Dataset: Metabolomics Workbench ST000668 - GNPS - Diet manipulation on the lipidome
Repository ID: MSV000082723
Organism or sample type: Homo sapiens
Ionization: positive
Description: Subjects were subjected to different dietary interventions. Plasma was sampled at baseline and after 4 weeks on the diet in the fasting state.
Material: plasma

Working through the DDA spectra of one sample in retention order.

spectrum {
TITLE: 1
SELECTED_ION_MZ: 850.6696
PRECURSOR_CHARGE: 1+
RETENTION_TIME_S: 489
850.6619;100 C50H93NO7P+ precursor
824.6476;19 C48H91NO7P+ (loss of C2H2)
184.0726;14 C5H15NO4P+
813.6754;1
}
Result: Level 3: PC O-42:5 | C50H92NO7P | [M+H]+.

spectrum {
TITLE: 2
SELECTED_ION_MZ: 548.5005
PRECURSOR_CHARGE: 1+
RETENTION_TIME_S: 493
475.4136;100 C31H55O3+ (loss of C4H11N)
419.3514;88 C27H47O3+
548.5023;67 C35H66NO3+ precursor
149.0598;39 C9H9O2+
167.0701;20 C9H11O3+
531.4753;12 C35H63O3+ (loss of NH3)
107.0499;9 C7H7O+
163.1115;6 C11H15O+
}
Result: The ion is C35H66NO3+. Confidence 1.00.

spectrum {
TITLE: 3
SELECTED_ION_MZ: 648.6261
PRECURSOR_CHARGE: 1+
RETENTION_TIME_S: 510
630.6161;100 C42H80NO2+ (loss of H2O)
264.2682;39 C18H34N+
648.6255;22 C42H82NO3+ precursor
605.5463;12
612.6042;8 C42H78NO+ (loss of 2 H2O)
341.3043;6 C21H41O3+
339.2887;5 C21H39O3+
282.2784;5 C18H36NO+
}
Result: Fragments are those of a ceramide. Mass fits Cer 18:1;O2/24:1, C42H81NO3, as [M+H]+. Double-bond positions are not determined.

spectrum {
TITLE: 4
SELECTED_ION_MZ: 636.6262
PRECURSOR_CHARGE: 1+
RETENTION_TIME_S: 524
618.6144;100 C41H80NO2+ (loss of H2O)
264.2680;33 C18H34N+
636.6256;20 C41H82NO3+ precursor
600.6040;7 C41H78NO+ (loss of 2 H2O)
250.2518;4 C17H32N+
}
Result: [M+H]+ of Cer 18:1;O2/23:0, C41H81NO3 (rule-based lipid annotation). Double-bond positions are not determined.

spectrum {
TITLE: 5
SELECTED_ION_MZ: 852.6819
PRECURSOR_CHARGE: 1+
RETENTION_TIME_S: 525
852.6823;100 C50H95NO7P+ precursor
829.7099;30
184.0730;20 C5H15NO4P+
841.7103;17
739.6290;4
618.6148;2 C41H80NO2+
}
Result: [M+H]+ of PC O-42:4, C50H94NO7P (rule-based lipid annotation). Only the total of carbons and double bonds is known.

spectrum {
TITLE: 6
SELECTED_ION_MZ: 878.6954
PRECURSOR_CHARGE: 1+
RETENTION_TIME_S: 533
878.6958;100 C52H97NO7P+ precursor
184.0735;12 C5H15NO4P+
854.6959;11
837.6783;3
875.8816;1
778.6047;1 C46H85NO6P+
}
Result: [M+H]+ of PC O-44:5, C52H96NO7P (rule-based lipid annotation).

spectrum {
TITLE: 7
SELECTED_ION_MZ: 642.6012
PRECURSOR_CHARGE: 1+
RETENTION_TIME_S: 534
607.5663;100 C39H75O4+ (loss of H2O + NH3)
341.3053;47 C21H41O3+
642.6055;30 C39H80NO5+ precursor
478.3788;22
625.5736;7 C39H77O5+ (loss of NH3)
625.6083;4
478.4143;4
}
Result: diacylglycerol; DG 18:0_18:0; C39H76O5; [M+NH4]+. Branching and the place of the chain on the backbone are not determined.

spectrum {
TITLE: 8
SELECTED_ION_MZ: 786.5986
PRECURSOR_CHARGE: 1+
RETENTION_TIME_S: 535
786.5975;100 C44H85NO8P+ precursor
184.0728;30 C5H15NO4P+
672.6232;26
708.6918;20
782.5624;19
}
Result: Level 3: PC 36:2 | C44H84NO8P | [M+H]+. Only the total of carbons and double bonds is known.

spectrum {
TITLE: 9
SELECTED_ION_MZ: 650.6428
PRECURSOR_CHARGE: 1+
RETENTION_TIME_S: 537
632.6308;100 C42H82NO2+ (loss of H2O)
264.2682;49 C18H34N+
650.6418;33 C42H84NO3+ precursor
614.6218;20 C42H80NO+ (loss of 2 H2O)
282.2792;11 C18H36NO+
252.2685;7 C17H34N+
602.6221;5 C41H80NO+ (loss of CH4O2)
}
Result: Lipid: Cer 18:1;O2/24:0 (C42H83NO3, [M+H]+).

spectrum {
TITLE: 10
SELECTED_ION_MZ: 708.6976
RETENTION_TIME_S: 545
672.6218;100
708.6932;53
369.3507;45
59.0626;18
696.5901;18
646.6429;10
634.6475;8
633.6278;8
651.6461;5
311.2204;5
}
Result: No annotation.

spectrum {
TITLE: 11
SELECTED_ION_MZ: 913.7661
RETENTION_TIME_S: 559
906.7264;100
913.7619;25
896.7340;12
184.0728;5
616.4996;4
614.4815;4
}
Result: Unassigned.

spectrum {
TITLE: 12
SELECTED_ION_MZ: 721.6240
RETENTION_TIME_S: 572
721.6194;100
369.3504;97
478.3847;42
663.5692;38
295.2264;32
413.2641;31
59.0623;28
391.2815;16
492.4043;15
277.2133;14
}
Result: No annotation.

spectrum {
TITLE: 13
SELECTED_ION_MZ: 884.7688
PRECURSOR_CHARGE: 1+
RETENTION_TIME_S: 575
869.6935;100
575.5008;80 C37H67O4+
573.4844;68 C37H65O4+
867.7021;27
738.6555;17 C45H88NO6+
782.5621;5
601.5173;5 C39H69O4+
}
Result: Lipid: TG 53:5 (C56H98O6, [M+NH4]+).

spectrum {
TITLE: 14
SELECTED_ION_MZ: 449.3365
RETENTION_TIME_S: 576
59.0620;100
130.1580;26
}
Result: No annotation.

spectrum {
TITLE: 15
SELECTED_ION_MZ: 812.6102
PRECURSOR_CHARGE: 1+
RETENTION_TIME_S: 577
812.6123;100 C46H87NO8P+ precursor
184.0729;23 C5H15NO4P+
536.4344;15 C33H61O3P+•
515.4105;9 C33H55O4+
329.2141;4 C24H27N+•
197.0798;3 C10H13O4+
532.4325;3
444.3727;3
449.3370;2 C24H50O5P+
795.6289;2
}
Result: phosphatidylcholine; PC 38:3; C46H86NO8P; [M+H]+. Only the total of carbons and double bonds is known.

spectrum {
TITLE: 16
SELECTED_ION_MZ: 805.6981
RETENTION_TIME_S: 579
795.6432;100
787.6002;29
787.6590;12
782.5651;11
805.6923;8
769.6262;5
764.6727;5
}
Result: Unassigned.

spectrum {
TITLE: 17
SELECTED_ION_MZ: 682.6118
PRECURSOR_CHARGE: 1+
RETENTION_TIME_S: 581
369.3506;100 C27H45+
478.3871;28
682.6123;22 C45H80NO3+ precursor
492.4017;17
665.5828;12 C45H77O3+ (loss of NH3)
297.2438;12 C18H33O3+
147.1167;5 C11H15+
135.1173;4 C10H15+
}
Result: [M+NH4]+ of CE 18:2;O, C45H76O3. Confidence 0.94.

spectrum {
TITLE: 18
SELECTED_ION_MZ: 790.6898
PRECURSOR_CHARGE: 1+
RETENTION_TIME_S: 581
790.6884;100 C49H92NO6+ precursor
758.5667;44
493.4227;12 C31H57O4+
573.4846;9 C37H65O4+
517.4232;8 C33H57O4+
184.0729;8
575.4996;7 C37H67O4+
495.4391;7 C31H59O4+
519.4374;6 C33H59O4+
545.4535;5 C35H61O4+
}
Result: Lipid: TG 46:3 (C49H88O6, [M+NH4]+).

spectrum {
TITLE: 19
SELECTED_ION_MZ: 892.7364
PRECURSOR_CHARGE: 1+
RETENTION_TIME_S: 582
892.7327;100 C57H98NO6+ precursor
597.4850;40 C39H65O4+
871.6749;20
595.4700;18 C39H63O4+
875.7099;16 C57H95O6+ (loss of NH3)
866.7187;6 C55H96NO6+ (loss of C2H2)
599.5001;4 C39H67O4+
857.6973;2 C57H93O5+ (loss of H2O + NH3)
261.2209;2 C18H29O+
}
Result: triacylglycerol; TG 54:8; C57H94O6; [M+NH4]+.

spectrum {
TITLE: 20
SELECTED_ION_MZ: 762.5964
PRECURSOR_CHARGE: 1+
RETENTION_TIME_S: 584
762.5929;100 C42H85NO8P+ precursor
723.6262;49
184.0720;48 C5H15NO4P+
752.6792;33
279.0921;19
752.5536;12
237.0664;11 C12H14O3P+
149.0244;11
453.3941;11 C28H53O4+
195.0190;9 C9H8O3P+
}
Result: PC 34:0, C42H84NO8P, [M+H]+; phosphatidylcholine by its class-specific fragments.

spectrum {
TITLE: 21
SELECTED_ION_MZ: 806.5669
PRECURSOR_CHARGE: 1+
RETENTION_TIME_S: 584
762.5924;100
806.5607;52 C46H81NO8P+ precursor
184.0726;51 C5H15NO4P+
723.6287;35
752.6826;17
752.5661;11 C44H81O7P+•
279.0953;10
752.7687;4
237.0990;4
219.0543;4
}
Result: Lipid: PC 38:6 (C46H80NO8P, [M+H]+).

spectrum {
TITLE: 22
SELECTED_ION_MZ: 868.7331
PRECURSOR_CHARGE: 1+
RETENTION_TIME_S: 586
868.7328;100 C55H98NO6+ precursor
847.6744;26
571.4702;16 C37H63O4+
573.4857;15 C37H65O4+
597.4853;13 C39H65O4+
851.7078;11 C55H95O6+ (loss of NH3)
599.4994;3 C39H67O4+
833.6965;1 C55H93O5+ (loss of H2O + NH3)
}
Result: Lipid: TG 52:6 (C55H94O6, [M+NH4]+).

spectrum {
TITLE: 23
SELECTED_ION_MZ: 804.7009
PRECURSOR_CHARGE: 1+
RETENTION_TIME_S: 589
792.7033;100
804.7017;63 C50H94NO6+ precursor
547.4680;22 C35H63O4+
575.4995;21 C37H67O4+
521.4531;21 C33H61O4+
493.4218;18 C31H57O4+
519.4379;14 C33H59O4+
495.4378;14 C31H59O4+
522.5208;12 C34H68NO2+
507.4372;9 C32H59O4+
}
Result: The ion is C50H94NO6+. Confidence 0.99.

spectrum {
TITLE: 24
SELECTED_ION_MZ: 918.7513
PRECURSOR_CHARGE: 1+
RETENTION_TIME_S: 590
918.7473;100 C59H100NO6+ precursor
599.5012;18 C39H67O4+
597.4858;15 C39H65O4+
621.4858;11 C41H65O4+
901.7240;10 C59H97O6+ (loss of NH3)
909.7599;8
623.5010;6 C41H67O4+
337.2733;2 C21H37O3+
880.7164;2
619.5260;1 C39H71O5+
}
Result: [M+NH4]+ of TG 56:9, C59H96O6 (rule-based lipid annotation).

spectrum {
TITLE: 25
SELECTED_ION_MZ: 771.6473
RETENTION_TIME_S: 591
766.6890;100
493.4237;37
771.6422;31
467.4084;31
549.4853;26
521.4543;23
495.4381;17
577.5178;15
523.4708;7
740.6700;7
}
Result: Not annotated.

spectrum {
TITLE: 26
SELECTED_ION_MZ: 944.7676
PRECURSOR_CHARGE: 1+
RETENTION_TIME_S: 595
944.7640;100 C61H102NO6+ precursor
935.7750;24
923.7064;16
599.5004;9 C39H67O4+
923.7739;6
647.5003;5 C43H67O4+
927.7380;4 C61H99O6+ (loss of NH3)
623.5004;4 C41H67O4+
597.4850;3 C39H65O4+
915.6770;2
}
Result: Lipid: TG 58:10 (C61H98O6, [M+NH4]+).

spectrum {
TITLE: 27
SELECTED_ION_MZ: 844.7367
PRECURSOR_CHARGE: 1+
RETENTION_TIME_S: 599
547.4664;100
599.4972;94
844.7292;94 C53H98NO6+ precursor
827.7045;69
573.4821;64
549.4844;37 C35H65O4+
545.4525;34 C35H61O4+
571.4683;22 C37H63O4+
601.5126;16
809.6955;9 C53H93O5+ (loss of H2O + NH3)
}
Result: [M+NH4]+ of TG 50:4, C53H94O6 (rule-based lipid annotation).

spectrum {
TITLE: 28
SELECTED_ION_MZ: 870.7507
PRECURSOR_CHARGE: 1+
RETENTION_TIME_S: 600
573.4830;100
870.7456;94 C55H100NO6+ precursor
599.4982;92
853.7213;62 C55H97O6+ (loss of NH3)
575.4993;28 C37H67O4+
597.4849;17 C39H65O4+
571.4697;17 C37H63O4+
835.7128;7 C55H95O5+ (loss of H2O + NH3)
601.5131;5
263.2368;5 C18H31O+
}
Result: Level 3: TG 52:5 | C55H96O6 | [M+NH4]+.

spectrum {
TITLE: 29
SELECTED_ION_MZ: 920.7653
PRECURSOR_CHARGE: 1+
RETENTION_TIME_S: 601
920.7611;100 C59H102NO6+ precursor
599.5001;39 C39H67O4+
623.5003;21 C41H67O4+
903.7385;17 C59H99O6+ (loss of NH3)
573.4846;7 C37H65O4+
601.5151;7 C39H69O4+
625.5156;6 C41H69O4+
337.2730;3 C21H37O3+
621.4849;3 C41H65O4+
649.5149;3 C43H69O4+
}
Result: [M+NH4]+ of TG 56:8, C59H98O6 (rule-based lipid annotation). Only the total of carbons and double bonds is known.

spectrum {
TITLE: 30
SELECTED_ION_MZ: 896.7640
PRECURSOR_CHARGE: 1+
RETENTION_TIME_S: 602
896.7623;100 C57H102NO6+ precursor
599.4991;75 C39H67O4+
879.7380;59 C57H99O6+ (loss of NH3)
601.5147;30 C39H69O4+
597.4850;27 C39H65O4+
861.7286;5 C57H97O5+ (loss of H2O + NH3)
893.8879;3
885.7529;3
}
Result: triacylglycerol; TG 54:6; C57H98O6; [M+NH4]+. Sum composition; the individual chains are not resolved.
